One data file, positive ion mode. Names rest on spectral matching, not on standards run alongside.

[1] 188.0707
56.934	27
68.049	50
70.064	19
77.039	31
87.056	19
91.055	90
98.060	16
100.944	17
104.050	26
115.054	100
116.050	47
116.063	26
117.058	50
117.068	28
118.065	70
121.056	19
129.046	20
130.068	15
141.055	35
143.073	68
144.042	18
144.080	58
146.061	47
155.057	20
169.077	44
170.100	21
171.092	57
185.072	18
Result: The ion is C11H10NO2+. May be an in-source fragment. Elutes at 6.3 min.
Peak formulas, by exact mass: m/z 146.061 C9H8NO+; m/z 143.073 C10H9N+•; m/z 118.065 C8H8N+; m/z 117.058 C8H7N+•; m/z 116.063 C9H8+•; m/z 116.050 C8H6N+; m/z 115.054 C9H7+; m/z 104.050 C7H6N+; m/z 91.055 C7H7+; m/z 77.039 C6H5+; m/z 68.049 C4H6N+

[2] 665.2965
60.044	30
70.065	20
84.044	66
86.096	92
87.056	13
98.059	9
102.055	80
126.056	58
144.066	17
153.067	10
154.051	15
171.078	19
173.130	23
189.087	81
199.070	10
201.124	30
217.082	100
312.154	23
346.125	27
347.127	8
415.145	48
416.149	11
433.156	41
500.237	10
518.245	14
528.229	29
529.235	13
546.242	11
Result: Ion C26H45N6O14+, likely [M+H]+ of C26H44N6O14; structure open. Likely class: Polypeptides. Elutes at 6.3 min.
Peak formulas, by exact mass: m/z 546.242 C22H36N5O11+; m/z 500.237 C21H34N5O9+; m/z 346.125 C13H20N3O8+; m/z 201.124 C9H17N2O3+; m/z 189.087 C7H13N2O4+; m/z 153.067 C7H9N2O2+; m/z 144.066 C6H10NO3+; m/z 126.056 C6H8NO2+; m/z 102.055 C4H8NO2+; m/z 98.059 C5H8NO+; m/z 87.056 C3H7N2O+; m/z 86.096 C5H12N+; m/z 84.044 C4H6NO+; m/z 70.065 C4H8N+; m/z 60.044 C2H6NO+

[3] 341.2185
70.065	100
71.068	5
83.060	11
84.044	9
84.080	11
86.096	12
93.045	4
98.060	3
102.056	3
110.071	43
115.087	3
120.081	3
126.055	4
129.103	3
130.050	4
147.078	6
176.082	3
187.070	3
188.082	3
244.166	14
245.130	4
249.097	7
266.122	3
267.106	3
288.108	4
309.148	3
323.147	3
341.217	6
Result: Ion C16H29N4O4+, likely [M+H]+ of C16H28N4O4; structure open. Elutes at 6.3 min.
Peak formulas, by exact mass: m/z 341.217 C16H29N4O4+ (precursor); m/z 244.166 C11H22N3O3+; m/z 110.071 C5H8N3+; m/z 93.045 C5H5N2+; m/z 86.096 C5H12N+; m/z 84.080 C5H10N+; m/z 84.044 C4H6NO+; m/z 83.060 C4H7N2+; m/z 70.065 C4H8N+

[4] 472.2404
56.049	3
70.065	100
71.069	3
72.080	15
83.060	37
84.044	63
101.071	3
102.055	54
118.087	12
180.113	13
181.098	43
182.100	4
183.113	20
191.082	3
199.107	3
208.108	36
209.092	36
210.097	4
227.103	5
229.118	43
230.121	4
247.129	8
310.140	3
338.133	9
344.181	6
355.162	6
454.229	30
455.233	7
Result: Ion C20H34N5O8+, likely [M+H]+ of C20H33N5O8; structure open. Elutes at 6.3 min.
Ranked candidates for C20H33N5O8 [M+H]+: 12% CC(C)C(NC(=O)C(CCC(=O)O)NC(=O)C1CCCN1C(=O)C(N)CCC(N)=O)C(=O)O (in silico); 88% something else
Peak formulas, by exact mass: m/z 454.229 C20H32N5O7+; m/z 355.162 C15H23N4O6+; m/z 344.181 C15H26N3O6+; m/z 338.133 C15H20N3O6+; m/z 247.129 C10H19N2O5+; m/z 229.118 C10H17N2O4+; m/z 227.103 C10H15N2O4+; m/z 209.092 C10H13N2O3+; m/z 208.108 C10H14N3O2+; m/z 183.113 C9H15N2O2+; m/z 181.098 C9H13N2O2+; m/z 180.113 C9H14N3O+; m/z 118.087 C5H12NO2+; m/z 102.055 C4H8NO2+; m/z 84.044 C4H6NO+; m/z 83.060 C4H7N2+; m/z 72.080 C4H10N+; m/z 70.065 C4H8N+

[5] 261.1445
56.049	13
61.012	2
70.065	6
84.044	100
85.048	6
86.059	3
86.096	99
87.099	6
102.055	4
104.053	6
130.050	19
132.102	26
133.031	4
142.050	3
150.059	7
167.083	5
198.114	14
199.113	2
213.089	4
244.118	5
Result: [M+H]+ of C11H20N2O5. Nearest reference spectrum gamma-Glutamylleucine, CC(C)CC(N=C(O)CCC(N)C(=O)O)C(=O)O; the fit is partial, so an isomer is as likely. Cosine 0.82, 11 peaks. Elutes at 6.3 min.
Peak formulas, by exact mass: m/z 244.118 C11H18NO5+; m/z 142.050 C6H8NO3+; m/z 132.102 C6H14NO2+; m/z 130.050 C5H8NO3+; m/z 102.055 C4H8NO2+; m/z 86.096 C5H12N+; m/z 86.059 C4H8NO+; m/z 84.044 C4H6NO+; m/z 56.049 C3H6N+

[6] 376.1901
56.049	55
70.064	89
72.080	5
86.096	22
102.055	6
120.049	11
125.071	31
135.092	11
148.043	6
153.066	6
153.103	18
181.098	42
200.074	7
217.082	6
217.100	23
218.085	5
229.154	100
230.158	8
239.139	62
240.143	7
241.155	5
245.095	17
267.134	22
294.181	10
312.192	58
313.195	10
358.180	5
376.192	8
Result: Ion C16H30N3O5S+, likely [M+H]+ of C16H29N3O5S; structure open. Elutes at 6.3 min.
Ranked candidates for C16H29N3O5S [M+H]+: 12% CCC(C)C(NC(=O)C1CCCN1C(=O)C(N)CCS(C)=O)C(=O)O (in silico); 6% CC(C)CC(NC(=O)C1CCCN1C(=O)C(N)CCS(C)=O)C(=O)O (in silico); 82% something else
Peak formulas, by exact mass: m/z 376.192 C16H30N3O5S+ (precursor); m/z 358.180 C16H28N3O4S+; m/z 312.192 C15H26N3O4+; m/z 294.181 C15H24N3O3+; m/z 267.134 C13H19N2O4+; m/z 245.095 C10H17N2O3S+; m/z 241.155 C12H21N2O3+; m/z 239.139 C12H19N2O3+; m/z 229.154 C11H21N2O3+; m/z 218.085 C9H16NO3S+; m/z 217.100 C9H17N2O2S+; m/z 217.082 C8H13N2O5+; m/z 200.074 C9H14NO2S+; m/z 181.098 C9H13N2O2+; m/z 153.103 C8H13N2O+; m/z 153.066 C7H9N2O2+; m/z 148.043 C5H10NO2S+; m/z 135.092 C8H11N2+; m/z 125.071 C6H9N2O+; m/z 120.049 C4H10NOS+; m/z 102.055 C4H8NO2+; m/z 86.096 C5H12N+; m/z 72.080 C4H10N+; m/z 70.064 C4H8N+; m/z 56.049 C3H6N+

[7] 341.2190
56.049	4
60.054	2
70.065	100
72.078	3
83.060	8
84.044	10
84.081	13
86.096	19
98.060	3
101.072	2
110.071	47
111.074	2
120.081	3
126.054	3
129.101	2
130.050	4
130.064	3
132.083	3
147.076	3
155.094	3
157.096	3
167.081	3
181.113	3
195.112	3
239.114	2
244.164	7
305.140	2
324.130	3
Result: Ion C16H29N4O4+, likely [M+H]+ of C16H28N4O4; structure open. Elutes at 6.3 min.
Peak formulas, by exact mass: m/z 110.071 C5H8N3+; m/z 86.096 C5H12N+; m/z 84.081 C5H10N+; m/z 84.044 C4H6NO+; m/z 83.060 C4H7N2+; m/z 70.065 C4H8N+; m/z 56.049 C3H6N+

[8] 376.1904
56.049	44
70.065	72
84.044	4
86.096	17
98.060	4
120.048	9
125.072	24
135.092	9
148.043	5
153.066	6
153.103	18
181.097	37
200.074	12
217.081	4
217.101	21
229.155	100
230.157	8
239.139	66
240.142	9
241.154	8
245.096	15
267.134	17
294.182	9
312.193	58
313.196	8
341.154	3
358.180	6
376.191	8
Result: Ion C16H30N3O5S+, likely [M+H]+ of C16H29N3O5S; structure open. Elutes at 6.3 min.
Ranked candidates for C16H29N3O5S [M+H]+: 12% CCC(C)C(NC(=O)C1CCCN1C(=O)C(N)CCS(C)=O)C(=O)O (in silico); 6% CC(C)CC(NC(=O)C1CCCN1C(=O)C(N)CCS(C)=O)C(=O)O (in silico); 82% something else
Peak formulas, by exact mass: m/z 376.191 C16H30N3O5S+ (precursor); m/z 358.180 C16H28N3O4S+; m/z 312.193 C15H26N3O4+; m/z 294.182 C15H24N3O3+; m/z 267.134 C13H19N2O4+; m/z 245.096 C10H17N2O3S+; m/z 241.154 C12H21N2O3+; m/z 239.139 C12H19N2O3+; m/z 229.155 C11H21N2O3+; m/z 217.101 C9H17N2O2S+; m/z 217.081 C8H13N2O5+; m/z 200.074 C9H14NO2S+; m/z 181.097 C9H13N2O2+; m/z 153.103 C8H13N2O+; m/z 153.066 C7H9N2O2+; m/z 148.043 C5H10NO2S+; m/z 135.092 C8H11N2+; m/z 125.072 C6H9N2O+; m/z 120.048 C4H10NOS+; m/z 98.060 C5H8NO+; m/z 86.096 C5H12N+; m/z 84.044 C4H6NO+; m/z 70.065 C4H8N+; m/z 56.049 C3H6N+

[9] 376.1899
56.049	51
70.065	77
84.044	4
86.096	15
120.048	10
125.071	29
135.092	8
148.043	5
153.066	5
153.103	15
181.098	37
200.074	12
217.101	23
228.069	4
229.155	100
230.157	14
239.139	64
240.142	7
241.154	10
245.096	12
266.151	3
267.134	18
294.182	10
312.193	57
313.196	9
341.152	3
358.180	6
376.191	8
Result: Ion C16H30N3O5S+, likely [M+H]+ of C16H29N3O5S; structure open. Elutes at 6.3 min.
Ranked candidates for C16H29N3O5S [M+H]+: 12% CCC(C)C(NC(=O)C1CCCN1C(=O)C(N)CCS(C)=O)C(=O)O (in silico); 6% CC(C)CC(NC(=O)C1CCCN1C(=O)C(N)CCS(C)=O)C(=O)O (in silico); 82% something else
Peak formulas, by exact mass: m/z 376.191 C16H30N3O5S+ (precursor); m/z 358.180 C16H28N3O4S+; m/z 312.193 C15H26N3O4+; m/z 294.182 C15H24N3O3+; m/z 267.134 C13H19N2O4+; m/z 245.096 C10H17N2O3S+; m/z 241.154 C12H21N2O3+; m/z 239.139 C12H19N2O3+; m/z 229.155 C11H21N2O3+; m/z 228.069 C10H14NO3S+; m/z 217.101 C9H17N2O2S+; m/z 200.074 C9H14NO2S+; m/z 181.098 C9H13N2O2+; m/z 153.103 C8H13N2O+; m/z 153.066 C7H9N2O2+; m/z 148.043 C5H10NO2S+; m/z 135.092 C8H11N2+; m/z 125.071 C6H9N2O+; m/z 120.048 C4H10NOS+; m/z 86.096 C5H12N+; m/z 70.065 C4H8N+; m/z 56.049 C3H6N+

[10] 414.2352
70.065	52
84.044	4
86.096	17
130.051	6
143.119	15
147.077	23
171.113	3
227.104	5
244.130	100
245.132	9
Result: Ion C18H32N5O6+, likely [M+H]+ of C18H31N5O6; structure open. Likely class: Polypeptides. Elutes at 6.3 min.
Ranked candidates for C18H31N5O6 [M+H]+: 6% CC(C)CC(NC(=O)CN)C(=O)N1CCCC1C(=O)NC(CCC(N)=O)C(=O)O (in silico); 5% CCC(C)C(NC(=O)CN)C(=O)N1CCCC1C(=O)NC(CCC(N)=O)C(=O)O (in silico); 89% something else
Peak formulas, by exact mass: m/z 244.130 C10H18N3O4+; m/z 227.104 C10H15N2O4+; m/z 147.077 C5H11N2O3+; m/z 143.119 C7H15N2O+; m/z 130.051 C5H8NO3+; m/z 86.096 C5H12N+; m/z 70.065 C4H8N+

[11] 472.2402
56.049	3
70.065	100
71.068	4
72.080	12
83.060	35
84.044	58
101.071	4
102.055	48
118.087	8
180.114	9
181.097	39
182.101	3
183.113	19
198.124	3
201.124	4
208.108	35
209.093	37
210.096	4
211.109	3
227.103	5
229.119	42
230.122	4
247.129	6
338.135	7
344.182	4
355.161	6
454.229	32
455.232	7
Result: Ion C20H34N5O8+, likely [M+H]+ of C20H33N5O8; structure open. Elutes at 6.3 min.
Ranked candidates for C20H33N5O8 [M+H]+: 12% CC(C)C(NC(=O)C(CCC(=O)O)NC(=O)C1CCCN1C(=O)C(N)CCC(N)=O)C(=O)O (in silico); 88% something else
Peak formulas, by exact mass: m/z 454.229 C20H32N5O7+; m/z 355.161 C15H23N4O6+; m/z 338.135 C15H20N3O6+; m/z 247.129 C10H19N2O5+; m/z 229.119 C10H17N2O4+; m/z 227.103 C10H15N2O4+; m/z 209.093 C10H13N2O3+; m/z 208.108 C10H14N3O2+; m/z 183.113 C9H15N2O2+; m/z 181.097 C9H13N2O2+; m/z 118.087 C5H12NO2+; m/z 102.055 C4H8NO2+; m/z 101.071 C4H9N2O+; m/z 84.044 C4H6NO+; m/z 83.060 C4H7N2+; m/z 72.080 C4H10N+; m/z 70.065 C4H8N+

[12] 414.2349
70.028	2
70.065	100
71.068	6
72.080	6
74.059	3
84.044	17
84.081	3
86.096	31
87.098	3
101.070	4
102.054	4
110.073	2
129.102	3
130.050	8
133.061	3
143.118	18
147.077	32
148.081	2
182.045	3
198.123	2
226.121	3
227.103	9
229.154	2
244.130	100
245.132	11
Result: Ion C18H32N5O6+, likely [M+H]+ of C18H31N5O6; structure open. Elutes at 6.3 min.
Ranked candidates for C18H31N5O6 [M+H]+: 6% CC(C)CC(NC(=O)CN)C(=O)N1CCCC1C(=O)NC(CCC(N)=O)C(=O)O (in silico); 5% CCC(C)C(NC(=O)CN)C(=O)N1CCCC1C(=O)NC(CCC(N)=O)C(=O)O (in silico); 89% something else
Peak formulas, by exact mass: m/z 244.130 C10H18N3O4+; m/z 227.103 C10H15N2O4+; m/z 147.077 C5H11N2O3+; m/z 143.118 C7H15N2O+; m/z 130.050 C5H8NO3+; m/z 86.096 C5H12N+; m/z 84.044 C4H6NO+; m/z 72.080 C4H10N+; m/z 70.065 C4H8N+

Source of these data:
Source: Pseudomonas aeruginosa
Acquired on: timsTOF Pro
Material: bacterial cell pellet
Time: grown to OD600 about 2
Extract: methanol
Medium: LB medium
Method: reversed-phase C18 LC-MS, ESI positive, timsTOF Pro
Strain: isolate ZG316717
Data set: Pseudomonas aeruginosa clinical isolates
Tags: Pseudomonas aeruginosa
